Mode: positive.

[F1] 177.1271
177.1276/100 "precursor";119.0852/43 "C9H11+";91.0544/21 "C7H7+";105.0695/21 "C8H9+";137.0959/17 "C9H13O+";133.1013/13 "C10H13+";122.0719/12 "C8H10O+•";149.1325/9 "C11H17+";
161.0959/8 "C11H13O+";117.0698/8 "C9H9+"
-> Ion formula C12H17O+; adduct and structure open. (p = 1.00). tR 14.9 min.

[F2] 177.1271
177.1270/100 "precursor";119.0851/47 "C9H11+";105.0698/26 "C8H9+";91.0540/25 "C7H7+";137.0963/21 "C9H13O+";133.1011/11 "C10H13+";161.0964/10 "C11H13O+";122.0722/10 "C8H10O+•";
149.1325/9 "C11H17+";135.0802/7 "C9H11O+"
-> Ion formula C12H17O+; adduct and structure open. (p = 0.98). tR 14.9 min.

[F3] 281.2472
95.0852/100 "C7H11+";83.0854/84 "C6H11+";97.1009/79 "C7H13+";81.0696/76 "C6H9+";263.2368/74 "C18H31O+";109.1009/62 "C8H13+";245.2262/57 "C18H29+";93.0696/47 "C7H9+";
69.0697/41 "C5H9+";119.0852/41 "C9H11+"
-> Ion formula C18H33O2+; adduct and structure open. Class: Fatty Acyls. (p = 1.00). tR 15.0 min.

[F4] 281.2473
95.0852/100 "C7H11+";81.0695/91 "C6H9+";263.2363/90 "C18H31O+";97.1007/87 "C7H13+";83.0852/83 "C6H11+";245.2258/76 "C18H29+";109.1009/64 "C8H13+";111.1167/49 "C8H15+";
133.1008/43 "C10H13+";93.0695/41 "C7H9+"
-> Ion formula C18H33O2+; adduct and structure open. Class: Fatty Acyls. (p = 1.00). tR 15.0 min.

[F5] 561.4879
263.2363/100 "C18H31O+";97.1008/51 "C7H13+";245.2258/44 "C18H29+";95.0851/44 "C7H11+";561.4866/43 "precursor";83.0851/34 "C6H11+";111.1162/33 "C8H15+";81.0695/29 "C6H9+";
281.2473/27 "C18H33O2+";109.1008/26 "C8H13+"
-> Ion formula C36H65O4+; adduct and structure open. Class: Fatty Acyls. (p = 1.00). tR 15.0 min.

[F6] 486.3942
486.3936/100 "precursor";121.1010/39 "C9H13+";468.3824/37 "C31H50NO2+";107.0853/36 "C8H11+";119.0851/34 "C9H11+";72.0442/29 "C3H6NO+";93.0696/27 "C7H9+";133.1010/27 "C10H13+";
81.0696/27 "C6H9+";177.1273/27 "C12H17O+"
-> Ion formula probably C31H52NO3+. (p = 0.78). tR 15.0 min.

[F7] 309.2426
309.2423/100 "precursor";165.1269/23 "C11H17O+";307.2270/17;109.0643/13 "C7H9O+";81.0697/12 "C6H9+";95.0852/12 "C7H11+";93.0700/9 "C7H9+";291.2313/9 "C19H31O2+";
107.0852/8 "C8H11+";95.0485/6 "C6H7O+"
-> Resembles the [M+H]+ spectrum of FA 18:3;O (m/z 295.2268); the precursor differs by +CH2. (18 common, 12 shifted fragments) So [M+H]+ of C19H32O3. Reads as one more CH2 (methylated form or homolog). The link is tentative. tR 15.0 min.

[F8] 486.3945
486.3930/100 "precursor";119.0853/36 "C9H11+";107.0854/34 "C8H11+";468.3827/34 "C31H50NO2+";93.0696/30 "C7H9+";121.1009/29 "C9H13+";72.0439/27 "C3H6NO+";142.0860/25 "C7H12NO2+";
133.1009/24 "C10H13+";81.0698/24 "C6H9+"
-> Ion formula probably C31H52NO3+. (p = 0.78). tR 15.0 min.

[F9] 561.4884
263.2367/100 "C18H31O+";97.1008/57 "C7H13+";95.0852/48 "C7H11+";245.2260/48 "C18H29+";83.0852/40 "C6H11+";561.4870/39 "precursor";111.1166/36 "C8H15+";81.0696/32 "C6H9+";
109.1009/32 "C8H13+";281.2472/26 "C18H33O2+"
-> Ion formula C36H65O4+; adduct and structure open. Class: Fatty Acyls. (p = 1.00). tR 15.0 min.

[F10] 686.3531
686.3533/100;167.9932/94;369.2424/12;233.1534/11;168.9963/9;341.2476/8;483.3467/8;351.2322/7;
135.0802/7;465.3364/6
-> Unknown. tR 15.0 min.

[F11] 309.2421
309.2426/100 "precursor";165.1275/22 "C11H17O+";307.2271/20;109.0646/18 "C7H9O+";81.0698/12 "C6H9+";95.0855/12 "C7H11+";93.0700/9 "C7H9+";107.0850/8 "C8H11+";
291.2326/6;109.1019/5 "C8H13+"
-> Level 3: related to FA 18:3;O, with +CH2 (+14.0157 Da). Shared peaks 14, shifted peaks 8. Ion C19H33O3+, neutral C19H32O3. The link is tentative. tR 15.0 min.

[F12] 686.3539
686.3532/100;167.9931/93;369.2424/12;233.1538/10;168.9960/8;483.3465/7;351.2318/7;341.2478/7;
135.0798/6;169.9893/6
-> No confident match or formula. tR 15.1 min.

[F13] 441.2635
227.1064/100 "C15H15O2+";121.0646/35 "C8H9O+";119.0487/23 "C8H7O+";423.2527/16 "C27H35O4+";228.1098/15;315.1946/7 "C20H27O3+";333.2061/6 "C20H29O4+";424.2552/5;
91.0542/4 "C7H7+";107.0494/4
-> Ion formula probably C27H37O5+. (p = 0.83). tR 15.1 min.

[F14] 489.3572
373.2734/100 "C24H37O3+";317.2112/60 "C20H29O3+";147.0802/24 "C10H11O+";374.2769/24;299.2005/22 "C20H27O2+";161.0957/17 "C11H13O+";121.0643/14 "C8H9O+";315.1954/12 "C20H27O3+";
318.2143/12;177.1267/11 "C12H17O+"
-> Ion formula C30H49O5+; adduct and structure open. (p = 0.98). tR 15.1 min.

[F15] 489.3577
373.2734/100 "C24H37O3+";317.2111/63 "C20H29O3+";147.0801/26 "C10H11O+";299.2006/26 "C20H27O2+";374.2767/23;161.0954/21 "C11H13O+";177.1270/14 "C12H17O+";121.0644/14 "C8H9O+";
167.9933/14;315.1960/13
-> Ion formula C30H49O5+; adduct and structure open. (p = 0.98). tR 15.1 min.

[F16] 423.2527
227.1068/100 "C15H15O2+";121.0644/31 "C8H9O+";119.0491/24 "C8H7O+";423.2532/23 "precursor";228.1095/14;107.0492/8 "C7H7O+";303.1949/8 "C19H27O3+";91.0540/5 "C7H7+";
209.0962/5 "C15H13O+";315.1949/4
-> Ion formula probably C27H35O4+. (p = 0.66). tR 15.1 min.

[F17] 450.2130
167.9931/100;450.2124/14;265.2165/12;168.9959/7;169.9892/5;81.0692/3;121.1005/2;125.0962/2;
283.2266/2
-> Unassigned. tR 15.2 min.

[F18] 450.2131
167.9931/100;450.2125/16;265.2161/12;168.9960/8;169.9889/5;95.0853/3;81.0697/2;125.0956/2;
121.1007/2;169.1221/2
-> No confident match or formula. tR 15.2 min.

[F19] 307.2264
307.2267/100 "precursor";109.0646/89 "C7H9O+";81.0698/16 "C6H9+";251.1645/15 "C15H23O3+";165.1277/14 "C11H17O+";120.0807/14;95.0854/13 "C7H11+";93.0699/11 "C7H9+";
95.0489/9 "C6H7O+";250.1802/9
-> Precursor ion composition C19H31O3+; no structure assigned. tR 15.3 min.

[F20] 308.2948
308.2941/100 "precursor";72.0442/64 "C3H6NO+";109.0647/23 "C7H9O+";165.1271/21 "C11H17O+";95.0851/18 "C7H11+";81.0698/17 "C6H9+";306.2410/12;114.0916/11 "C6H12NO+";
93.0692/11 "C7H9+";289.2148/8
-> Formula C20H37NO ([M+H]+), rings plus double bonds: 3. No structure assigned. tR 15.4 min.

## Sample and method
Source: Burkholderia cenocepacia
Acquired on: impact II
Medium: M9 minimal medium
Method: positive mode, impact II
Extract: C18 SPE
Strain: J2315
Title: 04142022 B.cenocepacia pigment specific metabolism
Tags: Burkholderia cenocepacia, pyomelanin, biotransformation, methylthiolation, SCFM2
